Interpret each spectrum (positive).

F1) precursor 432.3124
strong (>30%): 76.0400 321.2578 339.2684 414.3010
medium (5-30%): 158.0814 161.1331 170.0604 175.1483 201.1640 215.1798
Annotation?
Level 2: Glycoursodeoxycholic acid | C26H43NO5 | [M+H-H2O]+ | CC(CCC(=O)NCC(=O)O)C1CCC2C3C(O)CC4CC(O)CCC4(C)C3CCC12C. (Lipids and lipid-like molecules / Steroids and steroid derivatives). It comes off at 6.0 min.
Fragment ions: 76.0400 C2H6NO2+; 158.0814 C7H12NO3+ (*C(C)CCC(=O)NCC(=O)O); 161.1331 C12H17+; 175.1483 C13H19+; 201.1640 C15H21+; 215.1798 C16H23+; 321.2578 C24H33+; 339.2684 C24H35O+; 414.3010 C26H40NO3+

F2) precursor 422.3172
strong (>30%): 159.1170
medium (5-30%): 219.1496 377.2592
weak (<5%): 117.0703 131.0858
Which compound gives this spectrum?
The ion is C27H40N3O+. It comes off at 6.7 min.
Fragment ions: 159.1170 C12H15+; 219.1496 C13H19N2O+; 377.2592 C25H33N2O+

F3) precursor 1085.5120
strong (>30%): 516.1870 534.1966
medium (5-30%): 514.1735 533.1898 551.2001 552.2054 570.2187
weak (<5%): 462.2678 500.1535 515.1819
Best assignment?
Unknown. It comes off at 5.9 min.

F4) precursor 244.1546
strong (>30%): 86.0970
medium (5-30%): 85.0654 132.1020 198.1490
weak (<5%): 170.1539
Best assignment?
The ion is C12H22NO4+. Class: Carboxylic acids and derivatives. It comes off at 5.8 min.
Fragment ions: 85.0654 C5H9O+; 86.0970 C5H12N+; 132.1020 C6H14NO2+; 198.1490 C11H20NO2+

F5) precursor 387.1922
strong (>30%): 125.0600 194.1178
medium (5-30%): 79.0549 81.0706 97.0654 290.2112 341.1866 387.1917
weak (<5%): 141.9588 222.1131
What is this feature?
Ion C21H27N2O5+, likely [M+H]+ of C21H26N2O5; structure open. Class: Carboxylic acids and derivatives. It comes off at 5.6 min.
Fragment ions: 79.0549 C6H7+; 81.0706 C6H9+; 97.0654 C6H9O+; 125.0600 C7H9O2+; 194.1178 C11H16NO2+; 341.1866 C20H25N2O3+; 387.1917 precursor

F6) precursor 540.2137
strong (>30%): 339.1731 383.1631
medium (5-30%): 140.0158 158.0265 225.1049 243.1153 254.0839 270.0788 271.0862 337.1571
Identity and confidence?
Not annotated. It comes off at 5.8 min.

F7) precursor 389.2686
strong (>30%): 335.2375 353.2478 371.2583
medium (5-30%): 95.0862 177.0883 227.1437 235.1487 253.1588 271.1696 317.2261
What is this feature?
The ion is C24H37O4+. It comes off at 5.6 min.
Fragment ions: 95.0862 C7H11+; 227.1437 C16H19O+; 271.1696 C18H23O2+; 317.2261 C24H29+; 335.2375 C24H31O+; 353.2478 C24H33O2+; 371.2583 C24H35O3+

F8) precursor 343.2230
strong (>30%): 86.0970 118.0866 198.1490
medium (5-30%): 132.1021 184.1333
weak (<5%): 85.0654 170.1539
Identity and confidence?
Ion C17H31N2O5+, likely [M+H]+ of C17H30N2O5; structure open. Class: Carboxylic acids and derivatives. It comes off at 5.9 min.
Fragment ions: 85.0654 C5H9O+; 86.0970 C5H12N+; 118.0866 C5H12NO2+; 132.1021 C6H14NO2+; 184.1333 C10H18NO2+; 198.1490 C11H20NO2+
Ranked candidates for C17H30N2O5 [M+H]+: CC(C)CC(=O)C(=O)NC(CC(C)C)C(=O)NC(C(=O)O)C(C)C (in silico): 7%; CCC(C)C(=O)C(=O)NC(CC(C)C)C(=O)NC(C(=O)O)C(C)C (in silico): 3%; other: 90%

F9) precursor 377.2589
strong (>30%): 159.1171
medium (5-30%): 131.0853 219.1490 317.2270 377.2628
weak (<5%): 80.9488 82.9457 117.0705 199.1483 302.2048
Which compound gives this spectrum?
Best ion formula, uncertain: C25H33N2O+. It comes off at 6.7 min.
Fragment ions: 131.0853 C10H11+; 159.1171 C12H15+; 219.1490 C13H19N2O+; 317.2270 C24H29+; 377.2628 precursor
Ranked candidates for C25H32N2O [M+H]+: 1,3-bis[2-(3-prop-1-en-2-ylphenyl)propan-2-yl]urea, C=C(C)c1cccc(C(C)(C)NC(=O)NC(C)(C)c2cccc(C(=C)C)c2)c1: 39%; other: 61%

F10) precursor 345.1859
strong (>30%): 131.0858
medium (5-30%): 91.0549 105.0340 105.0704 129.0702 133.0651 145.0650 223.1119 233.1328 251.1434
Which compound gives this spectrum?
Best ion formula, uncertain: C24H25O2+. It comes off at 6.6 min.
Fragment ions: 91.0549 C7H7+; 105.0340 C7H5O+; 105.0704 C8H9+; 129.0702 C10H9+; 131.0858 C10H11+; 133.0651 C9H9O+; 145.0650 C10H9O+; 223.1119 C16H15O+; 233.1328 C18H17+; 251.1434 C18H19O+

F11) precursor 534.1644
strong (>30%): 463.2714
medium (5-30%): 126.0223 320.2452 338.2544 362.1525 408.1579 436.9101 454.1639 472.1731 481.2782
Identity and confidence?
No confident match or formula. It comes off at 6.0 min.

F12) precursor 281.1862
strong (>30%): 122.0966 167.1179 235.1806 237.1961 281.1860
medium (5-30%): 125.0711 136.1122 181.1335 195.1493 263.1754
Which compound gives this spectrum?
The ion is C15H25N2O3+. It comes off at 5.7 min.
Fragment ions: 122.0966 C8H12N+; 125.0711 C6H9N2O+; 136.1122 C9H14N+; 167.1179 C9H15N2O+; 181.1335 C10H17N2O+; 195.1493 C11H19N2O+; 235.1806 C14H23N2O+; 237.1961 C14H25N2O+; 263.1754 C15H23N2O2+; 281.1860 precursor

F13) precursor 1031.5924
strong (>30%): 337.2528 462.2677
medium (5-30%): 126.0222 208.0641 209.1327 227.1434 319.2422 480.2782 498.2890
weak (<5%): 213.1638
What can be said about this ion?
The ion is C52H91N2O14S2+. Class: Steroids and steroid derivatives. It comes off at 5.9 min.
Fragment ions: 126.0222 C2H8NO3S+; 208.0641 C7H14NO4S+; 213.1638 C16H21+; 227.1434 C16H19O+; 462.2677 C26H40NO4S+
Ranked candidates for C26H45NO7S [2M+H]+: Taurocholic acid, CC(CCC(=O)NCCS(=O)(=O)O)C1CCC2C3C(O)CC4CC(O)CCC4(C)C3CC(O)C12C: 30%; other: 70%

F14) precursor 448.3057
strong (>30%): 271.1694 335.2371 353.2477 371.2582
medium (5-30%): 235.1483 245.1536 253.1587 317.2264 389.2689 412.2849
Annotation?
Best ion formula, uncertain: C26H42NO5+. Class: Steroids and steroid derivatives. It comes off at 5.5 min.
Fragment ions: 235.1483 C18H19+; 245.1536 C16H21O2+; 271.1694 C18H23O2+; 317.2264 C24H29+; 335.2371 C24H31O+; 353.2477 C24H33O2+; 371.2582 C24H35O3+; 389.2689 C24H37O4+; 412.2849 C26H38NO3+

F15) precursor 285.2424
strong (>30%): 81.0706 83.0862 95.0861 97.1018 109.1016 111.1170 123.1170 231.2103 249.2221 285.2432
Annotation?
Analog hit: FA 16:1 | [M+H]+ | delta +30.0106 | +CH2O. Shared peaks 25, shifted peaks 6. That gives C17H32O3 ([M+H]+). The formula is firmer than the structure. It comes off at 6.7 min.
Fragment ions: 81.0706 C6H9+; 83.0862 C6H11+; 95.0861 C7H11+; 97.1018 C7H13+; 109.1016 C8H13+; 111.1170 C8H15+; 123.1170 C9H15+; 249.2221 C17H29O+; 285.2432 precursor

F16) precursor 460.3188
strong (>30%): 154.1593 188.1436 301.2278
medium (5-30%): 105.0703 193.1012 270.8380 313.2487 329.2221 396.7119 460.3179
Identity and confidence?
The ion is C26H42N3O4+. It comes off at 6.4 min.
Fragment ions: 105.0703 C8H9+; 154.1593 C10H20N+; 188.1436 C13H18N+; 193.1012 C15H13+; 301.2278 C19H29N2O+; 313.2487 C17H33N2O3+; 329.2221 C20H29N2O2+; 460.3179 precursor

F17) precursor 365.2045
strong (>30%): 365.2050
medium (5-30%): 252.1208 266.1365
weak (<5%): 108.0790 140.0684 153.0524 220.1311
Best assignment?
Ion C17H30N2NaO5+, likely [M+Na]+ of C17H30N2O5; structure open. Class: Carboxylic acids and derivatives. It comes off at 5.9 min.
Fragment ions: 140.0684 C5H11NNaO2+; 153.0524 C6H10NaO3+; 220.1311 C11H19NNaO2+; 252.1208 C11H19NNaO4+; 266.1365 C12H21NNaO4+; 365.2050 precursor
Ranked candidates for C17H30N2O5 [M+Na]+: CC(C)CC(=O)C(=O)NC(CC(C)C)C(=O)NC(C(=O)O)C(C)C (in silico): 10%; CCC(C)C(NC(=O)C(=O)CC(C)C)C(=O)NC(C(=O)O)C(C)C (in silico): 6%; other: 84%

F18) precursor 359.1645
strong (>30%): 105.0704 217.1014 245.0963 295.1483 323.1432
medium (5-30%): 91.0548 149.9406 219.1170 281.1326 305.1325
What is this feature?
Ion C24H23O3+, likely [M+H]+ of C24H22O3; structure open. It comes off at 6.4 min.
Fragment ions: 91.0548 C7H7+; 105.0704 C8H9+; 217.1014 C17H13+; 219.1170 C17H15+; 245.0963 C18H13O+; 281.1326 C22H17+; 295.1483 C23H19+; 305.1325 C24H17+; 323.1432 C24H19O+

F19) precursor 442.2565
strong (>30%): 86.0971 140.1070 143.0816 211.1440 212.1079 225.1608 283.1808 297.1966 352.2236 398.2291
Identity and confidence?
The ion is C21H36N3O7+. It comes off at 6.2 min.
Fragment ions: 86.0971 C5H12N+; 140.1070 C8H14NO+; 143.0816 C6H11N2O2+; 211.1440 C11H19N2O2+; 212.1079 C14H14NO+; 225.1608 C12H21N2O2+; 283.1808 C18H23N2O+; 297.1966 C19H25N2O+; 352.2236 C18H30N3O4+; 398.2291 C19H32N3O6+

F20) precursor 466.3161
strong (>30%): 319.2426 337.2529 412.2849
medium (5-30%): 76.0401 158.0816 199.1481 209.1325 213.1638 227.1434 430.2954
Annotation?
Level 2: glycocholic acid | C26H43NO6 | [M+H]+ | CC(CCC(=O)NCC(=O)O)C1CCC2C3C(O)CC4CC(O)CCC4(C)C3CC(O)C12C. It comes off at 5.8 min.
Fragment ions: 76.0401 C2H6NO2+; 158.0816 C7H12NO3+ (*C(C)CCC(=O)NCC(=O)O); 199.1481 C15H19+; 209.1325 C16H17+; 213.1638 C16H21+; 227.1434 C16H19O+; 319.2426 C24H31+; 337.2529 C24H33O+; 412.2849 C26H38NO3+; 430.2954 C26H40NO4+

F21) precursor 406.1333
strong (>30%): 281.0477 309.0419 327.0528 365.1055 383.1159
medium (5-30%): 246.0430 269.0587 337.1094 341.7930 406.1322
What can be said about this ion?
Unknown. It comes off at 6.1 min.

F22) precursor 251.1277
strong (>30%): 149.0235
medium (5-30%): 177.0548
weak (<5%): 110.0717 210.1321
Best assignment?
Ion C14H19O4+, likely [M+H]+ of C14H18O4; structure open. Class: Benzene and substituted derivatives. It comes off at 6.5 min.
Fragment ions: 149.0235 C8H5O3+; 177.0548 C10H9O3+
Ranked candidates for C14H18O4 [M+H]+: Dipropyl phthalate, CCCOC(=O)c1ccccc1C(=O)OCCC: 7%; Diisopropyl phthalate, CC(C)OC(=O)c1ccccc1C(=O)OC(C)C: 6%; 2-O-butyl 1-O-ethyl benzene-1,2-dicarboxylate, CCCCOC(=O)c1ccccc1C(=O)OCC: 3%; other: 84%

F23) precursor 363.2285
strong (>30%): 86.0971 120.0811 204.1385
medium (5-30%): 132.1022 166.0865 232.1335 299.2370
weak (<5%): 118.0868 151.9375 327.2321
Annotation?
Ion C20H31N2O4+, likely [M+H]+ of C20H30N2O4; structure open. Class: Carboxylic acids and derivatives. It comes off at 5.7 min.
Fragment ions: 86.0971 C5H12N+; 120.0811 C8H10N+; 132.1022 C6H14NO2+; 166.0865 C9H12NO2+; 204.1385 C13H18NO+; 232.1335 C14H18NO2+

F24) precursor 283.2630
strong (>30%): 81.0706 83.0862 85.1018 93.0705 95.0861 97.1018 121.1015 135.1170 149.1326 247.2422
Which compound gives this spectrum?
The ion is C18H35O2+. It comes off at 6.7 min.
Fragment ions: 81.0706 C6H9+; 83.0862 C6H11+; 85.1018 C6H13+; 93.0705 C7H9+; 95.0861 C7H11+; 97.1018 C7H13+; 121.1015 C9H13+; 135.1170 C10H15+; 149.1326 C11H17+; 247.2422 C18H31+

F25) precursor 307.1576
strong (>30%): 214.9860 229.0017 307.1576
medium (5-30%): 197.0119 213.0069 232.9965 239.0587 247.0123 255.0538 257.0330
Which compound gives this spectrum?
No confident match or formula. It comes off at 6.7 min.

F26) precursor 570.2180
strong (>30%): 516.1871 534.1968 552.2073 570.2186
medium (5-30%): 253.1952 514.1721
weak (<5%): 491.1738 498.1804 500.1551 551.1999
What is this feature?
Formula only (level 4): ion C26H36NO13+; adduct uncertain. It comes off at 5.9 min.
Fragment ions: 253.1952 C19H25+; 516.1871 C26H30NO10+; 534.1968 C26H32NO11+; 552.2073 C26H34NO12+; 570.2186 precursor

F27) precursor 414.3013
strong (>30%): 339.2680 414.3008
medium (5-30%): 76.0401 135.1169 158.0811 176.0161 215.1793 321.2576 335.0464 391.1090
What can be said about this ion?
The ion is C26H40NO3+. Class: Steroids and steroid derivatives. It comes off at 6.1 min.
Fragment ions: 76.0401 C2H6NO2+; 135.1169 C10H15+; 158.0811 C7H12NO3+; 215.1793 C16H23+; 321.2576 C24H33+; 339.2680 C24H35O+; 414.3008 precursor

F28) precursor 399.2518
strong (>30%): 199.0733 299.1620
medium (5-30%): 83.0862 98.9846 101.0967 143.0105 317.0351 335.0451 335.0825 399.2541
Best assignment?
C18H39O7P, [M+H]+: Tri(butoxyethyl)phosphate or an isomer (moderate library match). CCCCOCCOP(=O)(OCCOCCCC)OCCOCCCC. Class: Organic acids and derivatives / Organic phosphoric acids and derivatives. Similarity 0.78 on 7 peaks. It comes off at 6.6 min.
Fragment ions: 83.0862 C6H11+; 98.9846 H4O4P+; 101.0967 C6H13O+; 143.0105 C2H8O5P+; 199.0733 C6H16O5P+; 299.1620 C12H28O6P+; 399.2541 precursor

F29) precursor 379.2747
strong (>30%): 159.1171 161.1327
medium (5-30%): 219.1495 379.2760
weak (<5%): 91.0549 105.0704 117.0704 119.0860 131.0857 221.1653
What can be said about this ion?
The ion is C25H35N2O+. It comes off at 6.8 min.
Fragment ions: 159.1171 C12H15+; 161.1327 C12H17+; 219.1495 C13H19N2O+; 221.1653 C13H21N2O+; 379.2760 precursor

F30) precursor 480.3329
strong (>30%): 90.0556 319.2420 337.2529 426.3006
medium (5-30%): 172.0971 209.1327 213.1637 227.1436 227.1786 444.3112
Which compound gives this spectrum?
Putatively Ala-CA (C27H45NO6, [M+H]+): CC(NC(=O)CCC(C)C1CCC2C3C(O)CC4CC(O)CCC4(C)C3CC(O)C12C)C(=O)O. It comes off at 5.5 min.
Fragment ions: 90.0556 C3H8NO2+; 172.0971 C8H14NO3+ (*C(C)CCC(=O)NC(C)C(=O)O); 209.1327 C16H17+; 213.1637 C16H21+; 227.1436 C16H19O+; 319.2420 C24H31+; 337.2529 C24H33O+; 426.3006 C27H40NO3+; 444.3112 C27H42NO4+

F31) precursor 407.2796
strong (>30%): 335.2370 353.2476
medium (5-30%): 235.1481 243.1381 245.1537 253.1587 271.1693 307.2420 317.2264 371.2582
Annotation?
Level 2: 3-alpha-7-beta-12-keto | C24H38O5 | [M+H]+ | CC(CCC(=O)O)C1CCC2C3C(O)CC4CC(O)CCC4(C)C3CC(=O)C12C. (Lipids and lipid-like molecules > Steroids and steroid derivatives). It comes off at 5.5 min.
Fragment ions: 245.1537 C16H21O2+; 307.2420 C23H31+; 317.2264 C24H29+; 335.2370 C24H31O+; 353.2476 C24H33O2+; 371.2582 C24H35O3+

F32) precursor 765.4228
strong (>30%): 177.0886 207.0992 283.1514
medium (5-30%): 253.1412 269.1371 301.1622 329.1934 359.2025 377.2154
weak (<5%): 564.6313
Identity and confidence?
Unassigned. It comes off at 6.3 min.

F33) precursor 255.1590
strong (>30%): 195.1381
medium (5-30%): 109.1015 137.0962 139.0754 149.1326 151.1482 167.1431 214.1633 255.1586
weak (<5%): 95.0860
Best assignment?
The ion is C14H23O4+. It comes off at 5.8 min.
Fragment ions: 95.0860 C7H11+; 109.1015 C8H13+; 137.0962 C9H13O+; 139.0754 C8H11O2+; 149.1326 C11H17+; 151.1482 C11H19+; 167.1431 C11H19O+; 195.1381 C12H19O2+; 255.1586 precursor

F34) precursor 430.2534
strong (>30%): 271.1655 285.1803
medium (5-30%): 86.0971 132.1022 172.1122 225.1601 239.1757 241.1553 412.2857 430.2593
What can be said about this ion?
Ion C20H36N3O7+, likely [M+H]+ of C20H35N3O7; structure open. It comes off at 5.6 min.
Fragment ions: 86.0971 C5H12N+; 132.1022 C6H14NO2+; 172.1122 C12H14N+; 225.1601 C12H21N2O2+; 239.1757 C13H23N2O2+; 241.1553 C12H21N2O3+; 271.1655 C13H23N2O4+; 285.1803 C14H25N2O4+; 430.2593 precursor

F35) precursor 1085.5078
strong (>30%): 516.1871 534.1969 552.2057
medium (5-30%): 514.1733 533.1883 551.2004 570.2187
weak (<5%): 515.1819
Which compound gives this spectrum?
Unknown. It comes off at 5.9 min.

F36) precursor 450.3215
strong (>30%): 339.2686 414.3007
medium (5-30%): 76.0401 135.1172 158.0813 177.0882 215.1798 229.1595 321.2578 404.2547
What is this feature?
Glycoursodeoxycholic acid, CC(CCC(=O)NCC(=O)O)C1CCC2C3C(O)CC4CC(O)CCC4(C)C3CCC12C or a close isomer (C26H43NO5, [M+H]+). Class: Steroids and steroid derivatives. It comes off at 6.2 min.
Fragment ions: 76.0401 C2H6NO2+; 135.1172 C10H15+; 158.0813 C7H12NO3+; 215.1798 C16H23+; 229.1595 C16H21O+; 321.2578 C24H33+; 339.2686 C24H35O+; 404.2547 C24H36O5+•; 414.3007 C26H40NO3+
Ranked candidates for C26H43NO5 [M+H]+: glycodeoxycholic acid, CC(CCC(=O)NCC(=O)O)C1CCC2C3CCC4CC(O)CCC4(C)C3CC(O)C12C: 30%; Glycoursodeoxycholic acid, CC(CCC(=O)NCC(=O)O)C1CCC2C3C(O)CC4CC(O)CCC4(C)C3CCC12C: 11%; other: 59%

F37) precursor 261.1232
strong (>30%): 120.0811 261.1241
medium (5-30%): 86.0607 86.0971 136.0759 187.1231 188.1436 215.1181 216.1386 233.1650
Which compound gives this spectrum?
The ion is C14H17N2O3+. Class: Carboxylic acids and derivatives. It comes off at 6.0 min.
Fragment ions: 86.0607 C4H8NO+; 86.0971 C5H12N+; 120.0811 C8H10N+; 136.0759 C8H10NO+; 187.1231 C12H15N2+; 215.1181 C13H15N2O+; 261.1241 precursor

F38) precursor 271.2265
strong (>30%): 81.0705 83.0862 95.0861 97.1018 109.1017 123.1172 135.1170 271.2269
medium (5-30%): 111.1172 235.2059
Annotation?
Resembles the [M+H]+ spectrum of 12-Hydroxy lauric acid (O=C(O)CCCCCCCCCCCO, m/z 217.1798); the precursor differs by +C4H6. (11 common, 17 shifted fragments) That gives C16H30O3 ([M+H]+). Treat the relationship as a lead only. It comes off at 6.5 min.
Fragment ions: 81.0705 C6H9+; 83.0862 C6H11+; 95.0861 C7H11+; 97.1018 C7H13+; 109.1017 C8H13+; 111.1172 C8H15+; 123.1172 C9H15+; 135.1170 C10H15+; 235.2059 C16H27O+; 271.2269 precursor

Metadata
Acquired on: Q Exactive
This injection: extract: PPL SPE, not acidified; medium: iron-free medium; run type: medium control; method: native ESI with post-column iron addition
Dataset: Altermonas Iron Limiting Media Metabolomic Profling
